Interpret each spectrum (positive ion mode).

{"title": "F1", "parentMz": 150.0582, "charge": "1+", "moz": [104.053, 56.050, 61.011, 133.032, 102.055, 87.027, 150.059, 121.962, 74.024, 74.061, 122.004, 78.058, 78.073, 121.980, 78.080, 121.991, 84.045, 78.049, 78.085, 122.015, 85.029, 109.045, 78.092, 78.067, 121.944, 105.001], "I": [999, 891, 671, 636, 250, 103, 85, 65, 65, 65, 51, 47, 47, 42, 41, 36, 31, 29, 29, 26, 25, 25, 24, 23, 20, 20], "annotation": ["C4H10NS+ loss of CH2O2", "C3H6N+ loss of C2H6O2S", "C2H5S+ loss of C3H7NO2", "C5H9O2S+ loss of NH3", "C4H8NO2+ loss of CH4S", "C4H7S+ loss of CH5NO2", "C5H12NO2S+ (precursor)", "", "C2H4NO2+ loss of C3H8S", "C3H8NO+ loss of C2H4OS", "", "", "", "", "", "", "C4H6NO+ loss of CH6OS", "", "", "", "C4H5O2+ loss of CH7NS", "", "", "", "", ""]}
Annotation: Putatively Methionine (C5H11NO2S, [M+H]+): CSCCC(N)C(=O)O. Compound class: Organic acids and derivatives / Carboxylic acids and derivatives. It comes off at 8.1 min.

{"title": "F2", "parentMz": 136.0755, "charge": "1+", "moz": [91.055, 119.049, 136.076, 107.050, 78.059, 122.007, 65.039, 121.980, 78.070, 121.958, 118.065, 78.084, 121.991, 78.079, 78.092], "I": [999, 327, 297, 95, 57, 54, 54, 52, 50, 41, 36, 35, 26, 25, 23], "annotation": ["C7H7+ loss of CH3NO", "C8H7O+ loss of NH3", "C8H10NO+ (precursor)", "C7H7O+ loss of CH3N", "", "", "C5H5+ loss of C3H5NO", "", "", "", "", "", "", "", ""]}
Annotation: Composition C8H10NO+; not identified further. Possibly formed in the source. (p = 1.00). It comes off at 9.5 min.

{"title": "F3", "parentMz": 119.0492, "charge": "1+", "moz": [91.055, 119.050, 65.039, 78.083, 78.061, 78.071, 78.096, 78.076, 78.091, 78.051, 78.079, 78.066, 57.951, 81.970], "I": [999, 283, 188, 179, 167, 119, 73, 58, 48, 46, 44, 39, 28, 28], "annotation": ["C7H7+ loss of CO", "C8H7O+ (precursor)", "C5H5+ loss of C3H2O", "", "", "", "", "", "", "", "", "", "", ""]}
Annotation: Composition C8H7O+; not identified further. Another ion of the same compound would help confirm this. (p = 0.93). It comes off at 9.5 min.

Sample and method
Organism: Mus musculus
Mass spectrometer: Thermo Q Exactive HF hybrid Orbitrap
Treatment: DON (6-diazo-5-oxo-L-norleucine)
Material: cultured cells
Run details: chromatography: HILIC; SeQuant ZIC- pHILIC (150 x 2.1mm, 5um)
Title: Targeting Pancreatic Cancer Metabolic Dependencies through Glutamine Antagonism.
